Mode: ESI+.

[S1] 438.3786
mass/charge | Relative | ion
89.061 | 16 | 
133.087 | 26 | 
151.097 | 3 | 
177.113 | 7 | 
195.123 | 4 | 
239.149 | 100 | C10H23O6+ (loss of C13H29N)
266.287 | 7 | 
284.295 | 4 | 
420.288 | 3 | 
421.353 | 48 | C23H49O6+ (loss of NH3)
438.381 | 80 | precursor
What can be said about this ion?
Ion C23H52NO6+, likely [M+NH4]+ of C23H48O6; structure open. Class: Organooxygen compounds. Confidence 0.98. Eluted at 126 s.
Candidates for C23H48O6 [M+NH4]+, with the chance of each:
2-[2-[2-[2-(2-tridecoxyethoxy)ethoxy]ethoxy]ethoxy]ethanol, CCCCCCCCCCCCCOCCOCCOCCOCCOCCO 0.20
CCCCCCCCCCCC(C)OCCOCCOCCOCCOCCO (in silico) 0.08
CC(C)CC(C)CCCC(C)CCOCCOCCOCCOCCOCCO 0.03
something else 0.69

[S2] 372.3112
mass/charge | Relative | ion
67.057 | 7 | 
81.071 | 10 | C6H9+
95.086 | 9 | C7H11+
109.101 | 7 | C8H13+
121.103 | 7 | C9H13+
123.117 | 6 | C9H15+
133.101 | 6 | C10H13+
135.117 | 6 | C10H15+
147.116 | 6 | 
149.132 | 6 | C11H17+
151.148 | 5 | C11H19+
161.132 | 7 | C12H17+
163.149 | 8 | C12H19+
165.165 | 5 | 
175.148 | 6 | C13H19+ (loss of C8H23NO4)
179.180 | 6 | C13H23+ (loss of C8H19NO4)
189.163 | 5 | 
245.226 | 55 | C18H29+ (loss of C3H13NO4)
263.238 | 91 | C18H31O+ (loss of C3H11NO3)
337.274 | 100 | C21H37O3+ (loss of H2O + NH3)
355.285 | 67 | C21H39O4+ (loss of NH3)
372.311 | 38 | precursor
Identity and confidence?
The ion is C21H42NO4+. Class: Fatty Acyls. Confidence 1.00. Eluted at 131 s.

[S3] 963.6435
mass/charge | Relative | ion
341.306 | 18 | C21H41O3+
421.272 | 3 | 
464.314 | 20 | 
482.325 | 100 | 
963.640 | 99 | precursor
Identity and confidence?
The ion is C46H97N2O14P2+. Class: Glycerophospholipids. Confidence 0.95. Eluted at 152 s.

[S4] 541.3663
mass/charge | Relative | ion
149.074 | 6 | 
292.264 | 2 | 
317.249 | 5 | C21H33O2+
334.274 | 14 | C21H36NO2+
411.303 | 100 | 
482.336 | 2 | 
523.355 | 46 | C29H51N2O4S+ (loss of H2O)
541.364 | 31 | precursor
What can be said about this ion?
Ion C29H53N2O5S+, likely [M+H]+ of C29H52N2O5S; structure open. Class: Fatty Acyls. Confidence 0.93. Eluted at 159 s.
Candidates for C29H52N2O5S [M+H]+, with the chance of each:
CCCCCC=CCC=CCCCCCCCC(=O)SCCNC(=O)CCNC(=O)C(O)C(C)(C)CO (in silico) 0.20
something else 0.80

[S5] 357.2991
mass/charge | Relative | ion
55.057 | 3 | 
67.057 | 3 | 
69.074 | 3 | 
81.073 | 5 | 
83.088 | 4 | 
93.071 | 4 | C7H9+
95.087 | 6 | 
97.104 | 3 | 
109.103 | 5 | 
121.103 | 11 | 
123.120 | 3 | 
135.115 | 11 | 
149.133 | 9 | C11H17+
151.151 | 3 | 
163.148 | 5 | C12H19+ (loss of C9H22O4)
165.165 | 3 | C12H21+ (loss of C9H20O4)
177.166 | 3 | 
247.244 | 30 | C18H31+ (loss of C3H10O4)
265.253 | 64 | C18H33O+ (loss of C3H8O3)
283.263 | 11 | C18H35O2+ (loss of C3H6O2)
339.290 | 87 | C21H39O3+ (loss of H2O)
357.300 | 100 | precursor
Best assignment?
C21H40O4, seen as [M+H]+: MG 18:1. Class: monoacylglycerol. Eluted at 164 s.

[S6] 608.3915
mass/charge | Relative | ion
86.092 | 1 | 
110.064 | 2 | 
184.073 | 18 | C5H15NO4P+
309.273 | 6 | 
341.304 | 17 | C21H41O3+
449.369 | 8 | 
467.332 | 7 | C27H48O4P+ (loss of C3H11NO5)
467.352 | 1 | C24H52O6P+ (loss of C6H7NO3)
467.376 | 6 | C28H51O5+ (loss of C2H8NO4P)
482.326 | 1 | C23H49NO7P+ (loss of C7H10O2)
548.339 | 7 | C27H51NO8P+ (loss of C3H8O)
548.361 | 1 | 
590.380 | 2 | C30H57NO8P+ (loss of H2O)
608.393 | 100 | precursor
Which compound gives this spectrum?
The ion is C30H59NO9P+. Class: Glycerophospholipids. Confidence 0.91. Eluted at 173 s.

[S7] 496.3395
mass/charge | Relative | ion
86.099 | 1 | 
104.107 | 2 | C5H14NO+
124.998 | 1 | 
155.006 | 1 | 
184.074 | 14 | C5H15NO4P+
258.105 | 1 | 
283.169 | 1 | 
313.269 | 1 | 
324.315 | 1 | 
324.333 | 1 | 
329.218 | 2 | 
355.321 | 25 | C22H43O3+ (loss of C2H8NO4P)
419.267 | 1 | 
435.284 | 3 | 
461.395 | 2 | 
478.333 | 15 | C24H49NO6P+ (loss of H2O)
479.385 | 1 | 
494.770 | 3 | 
496.339 | 100 | precursor
Which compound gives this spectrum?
The ion is C24H51NO7P+. Class: Glycerophospholipids. Confidence 1.00. Eluted at 175 s.

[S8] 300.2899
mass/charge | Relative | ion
67.055 | 5 | C5H7+
69.071 | 7 | C5H9+
97.103 | 4 | 
109.101 | 5 | C8H13+ (loss of C10H25NO2)
111.081 | 6 | C7H11O+ (loss of C11H27NO)
121.102 | 4 | 
129.089 | 4 | 
135.115 | 7 | 
139.113 | 5 | C9H15O+ (loss of C9H23NO)
143.104 | 5 | 
151.146 | 4 | 
167.138 | 5 | 
177.164 | 5 | 
181.158 | 4 | 
247.241 | 24 | 
264.262 | 4 | 
265.253 | 39 | C18H33O+ (loss of H2O + NH3)
282.278 | 31 | C18H36NO+ (loss of H2O)
282.312 | 14 | 
283.171 | 8 | 
283.264 | 100 | C18H35O2+ (loss of NH3)
300.290 | 40 | precursor
Which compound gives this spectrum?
The ion is C18H38NO2+. Confidence 0.98. Eluted at 182 s.

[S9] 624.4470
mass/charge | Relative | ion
165.091 | 38 | C10H13O2+
431.389 | 100 | C29H51O2+ (loss of C6H11NO6)
607.421 | 13 | C35H59O8+ (loss of NH3)
624.447 | 47 | precursor
Identity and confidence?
Ion C35H62NO8+, likely [M+NH4]+ of C35H58O8; structure open. Class: Prenol lipids. Confidence 1.00. Eluted at 183 s.
Candidates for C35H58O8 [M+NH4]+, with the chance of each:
Cc1c(C)c2c(c(C)c1OC1OC(C(=O)O)C(O)C(O)C1O)CCC(C)(CCCC(C)CCCC(C)CCCC(C)C)O2 (in silico) 0.23
something else 0.77

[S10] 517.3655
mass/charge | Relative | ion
132.048 | 2 | 
149.076 | 9 | 
184.096 | 2 | 
239.238 | 5 | C16H31O+
261.125 | 4 | 
268.265 | 3 | 
310.275 | 30 | C19H36NO2+
387.305 | 100 | C21H43N2O2S+ (loss of C6H10O3)
499.355 | 57 | C27H51N2O4S+ (loss of H2O)
517.368 | 43 | precursor
Annotation?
Ion C27H53N2O5S+, likely [M+H]+ of C27H52N2O5S; structure open. Class: Fatty Acyls. Confidence 0.95. Eluted at 187 s.
Candidates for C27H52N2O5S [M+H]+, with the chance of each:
CCCCCCCCCCCCCCCC(=O)SCCNC(=O)CCNC(=O)C(O)C(C)(C)CO (in silico) 0.17
something else 0.83

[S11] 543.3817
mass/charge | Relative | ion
149.074 | 8 | C5H13N2OS+
261.128 | 3 | 
265.254 | 2 | 
294.281 | 5 | C19H36NO+
336.290 | 21 | C21H38NO2+
413.320 | 100 | C23H45N2O2S+ (loss of C6H10O3)
525.372 | 52 | C29H53N2O4S+ (loss of H2O)
543.382 | 30 | precursor
Which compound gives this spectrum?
Ion C29H55N2O5S+, likely [M+H]+ of C29H54N2O5S; structure open. Class: Fatty Acyls. Confidence 0.95. Eluted at 195 s.
Candidates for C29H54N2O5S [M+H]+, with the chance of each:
CCCCCCCCC=CCCCCCCCC(=O)SCCNC(=O)CCNC(=O)C(O)C(C)(C)CO (in silico) 0.17
something else 0.83

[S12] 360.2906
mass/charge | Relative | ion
91.054 | 7 | C7H7+
93.071 | 7 | 
105.034 | 6 | C7H5O+
117.071 | 10 | C9H9+
119.086 | 12 | C9H11+
121.102 | 6 | C9H13+
129.069 | 6 | C10H9+
131.085 | 12 | C10H11+
133.100 | 7 | C10H13+
135.081 | 7 | C9H11O+
145.097 | 8 | 
147.116 | 7 | C11H15+
159.118 | 10 | C12H15+
161.135 | 7 | 
163.075 | 22 | C10H11O2+ (loss of C13H27N)
171.117 | 7 | C13H15+ (loss of C10H23NO2)
173.133 | 9 | C13H17+ (loss of C10H21NO2)
187.148 | 7 | C14H19+ (loss of C9H19NO2)
201.164 | 9 | C15H21+ (loss of C8H17NO2)
311.239 | 6 | C22H31O+ (loss of CH7NO)
343.260 | 11 | 
360.290 | 100 | precursor
What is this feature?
The ion is C23H38NO2+. Confidence 0.97. Eluted at 223 s.

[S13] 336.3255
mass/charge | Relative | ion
67.057 | 3 | 
69.073 | 5 | 
79.056 | 4 | 
81.070 | 5 | C6H9+
93.073 | 3 | 
95.087 | 6 | C7H11+
97.101 | 3 | C7H13+
119.086 | 4 | C9H11+
121.101 | 5 | C9H13+
123.117 | 3 | C9H15+
133.101 | 3 | C10H13+
135.115 | 6 | 
149.128 | 3 | 
205.196 | 4 | C15H25+ (loss of C7H17NO)
207.212 | 3 | C15H27+ (loss of C7H15NO)
212.200 | 3 | 
219.204 | 3 | 
254.245 | 3 | 
301.290 | 18 | C22H37+ (loss of H2O + NH3)
319.267 | 4 | 
319.300 | 57 | C22H39O+ (loss of NH3)
336.327 | 100 | precursor
Best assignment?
The ion is C22H42NO+. Confidence 0.99. Eluted at 228 s.

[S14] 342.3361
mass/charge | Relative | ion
57.074 | 4 | 
71.088 | 5 | 
85.103 | 4 | 
121.101 | 4 | C9H13+
135.116 | 4 | 
143.108 | 4 | 
149.131 | 6 | 
153.127 | 6 | C10H17O+ (loss of C11H27NO)
163.149 | 4 | 
171.139 | 5 | C10H19O2+ (loss of C11H25N)
177.165 | 6 | C13H21+ (loss of C8H23NO2)
185.155 | 6 | C11H21O2+ (loss of C10H23N)
199.170 | 7 | C12H23O2+ (loss of C9H21N)
213.183 | 6 | 
227.200 | 7 | C14H27O2+ (loss of C7H17N)
241.215 | 7 | C15H29O2+ (loss of C6H15N)
255.234 | 7 | 
269.250 | 7 | 
289.289 | 9 | C21H37+ (loss of 2 H2O + NH3)
307.301 | 11 | C21H39O+ (loss of H2O + NH3)
325.310 | 100 | C21H41O2+ (loss of NH3)
342.337 | 40 | precursor
Which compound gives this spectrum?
Best ion formula, uncertain: C21H44NO2+. Confidence 0.88. Eluted at 240 s.

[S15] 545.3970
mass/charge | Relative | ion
132.047 | 2 | 
149.074 | 8 | C5H13N2OS+
261.128 | 4 | 
267.270 | 3 | 
296.292 | 2 | 
338.305 | 27 | C21H40NO2+
415.336 | 100 | C23H47N2O2S+ (loss of C6H10O3)
527.388 | 58 | C29H55N2O4S+ (loss of H2O)
545.398 | 35 | precursor
Annotation?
Ion C29H57N2O5S+, likely [M+H]+ of C29H56N2O5S; structure open. Confidence 0.94. Eluted at 242 s.
Candidates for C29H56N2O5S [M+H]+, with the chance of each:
CCCCCCCCCCCCCCCCCC(=O)SCCNC(=O)CCNC(=O)C(O)C(C)(C)CO (in silico) 0.17
something else 0.83

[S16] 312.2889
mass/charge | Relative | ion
67.056 | 4 | 
69.076 | 6 | 
83.086 | 4 | C6H11+
93.068 | 4 | 
95.085 | 5 | C7H11+
121.098 | 6 | 
123.120 | 4 | 
133.099 | 6 | 
147.117 | 7 | C11H15+ (loss of C8H23NO2)
149.130 | 3 | 
161.134 | 9 | 
171.138 | 3 | C10H19O2+ (loss of C9H19N)
179.185 | 5 | 
189.165 | 4 | 
203.172 | 5 | 
225.185 | 4 | C14H25O2+ (loss of C5H13N)
245.227 | 28 | C18H29+ (loss of CH9NO2)
263.237 | 34 | C18H31O+ (loss of CH7NO)
295.192 | 5 | 
295.226 | 4 | 
295.266 | 23 | C19H35O2+ (loss of NH3)
312.293 | 100 | precursor
Best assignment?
The ion is C19H38NO2+. Another ion of the same compound would help confirm this. Confidence 0.91. Eluted at 248 s.

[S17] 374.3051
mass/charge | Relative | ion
91.056 | 14 | 
93.071 | 14 | C7H9+
105.071 | 12 | C8H9+
117.070 | 18 | C9H9+
119.086 | 20 | C9H11+
121.102 | 14 | C9H13+
131.086 | 30 | C10H11+
133.101 | 22 | C10H13+
145.102 | 24 | C11H13+
147.117 | 17 | C11H15+
157.102 | 12 | C12H13+
159.118 | 19 | C12H15+
161.133 | 16 | C12H17+
171.118 | 14 | C13H15+
173.132 | 19 | C13H17+
185.133 | 12 | C14H17+ (loss of C10H23NO2)
187.150 | 12 | C14H19+ (loss of C10H21NO2)
269.226 | 12 | C20H29+ (loss of C4H11NO2)
293.227 | 11 | C22H29+ (loss of C2H11NO2)
311.238 | 16 | C22H31O+ (loss of C2H9NO)
357.279 | 34 | C24H37O2+ (loss of NH3)
374.307 | 100 | precursor
Annotation?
Best ion formula, uncertain: C24H40NO2+. Confidence 0.69. Eluted at 251 s.

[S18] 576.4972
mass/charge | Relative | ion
279.233 | 31 | C18H31O2+
375.323 | 3 | 
404.391 | 2 | 
447.347 | 3 | 
489.394 | 2 | 
523.448 | 7 | 
541.461 | 17 | C36H61O3+ (loss of H2O + NH3)
559.472 | 100 | C36H63O4+ (loss of NH3)
576.498 | 60 | precursor
What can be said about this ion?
Ion C36H66NO4+, likely [M+NH4]+ of C36H62O4; structure open. Class: Fatty Acyls. Confidence 0.97. Eluted at 254 s.

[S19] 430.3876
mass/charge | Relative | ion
74.098 | 1 | C4H12N+
98.098 | 1 | 
121.103 | 1 | 
156.138 | 4 | C9H18NO+
165.090 | 1 | 
174.149 | 12 | C9H20NO2+
296.339 | 2 | 
297.277 | 14 | C19H37O2+ (loss of C6H15NO2)
412.322 | 1 | 
412.375 | 2 | 
413.214 | 1 | 
413.360 | 1 | 
430.389 | 100 | precursor
Annotation?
Ion C25H52NO4+, likely [M+H]+ of C25H51NO4; structure open. Class: Fatty Acyls. Confidence 0.97. Eluted at 256 s.
Candidates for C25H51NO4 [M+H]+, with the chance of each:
CCCCCCCCCCCCCCCC(=O)OC(C)CN(CC(C)O)CC(C)O (in silico) 0.17
something else 0.83

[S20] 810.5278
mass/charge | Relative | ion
184.071 | 6 | 
311.258 | 100 | C19H35O3+
335.258 | 4 | 
337.273 | 3 | 
361.272 | 6 | C23H37O3+
385.273 | 85 | 
621.469 | 2 | 
621.495 | 3 | 
757.489 | 2 | 
775.490 | 9 | C44H72O9P+ (loss of H2O + NH3)
792.533 | 3 | 
793.498 | 40 | C44H74O10P+ (loss of NH3)
810.530 | 97 | precursor
Which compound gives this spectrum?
Ion C44H77NO10P+, likely [M+NH4]+ of C44H73O10P; structure open. Class: Glycerophospholipids. Confidence 0.98. Eluted at 257 s.

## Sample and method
Organism: Mus musculus
Method: positive mode
Treatment: 5% ethanol diet, 10 days
Material: liver tissue (pooled)
Genotype: control (shLacz adenovirus)
Dataset: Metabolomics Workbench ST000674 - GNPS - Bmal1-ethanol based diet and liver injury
Tags: Metabolomics Workbench, ST000674, MS analysis
Repository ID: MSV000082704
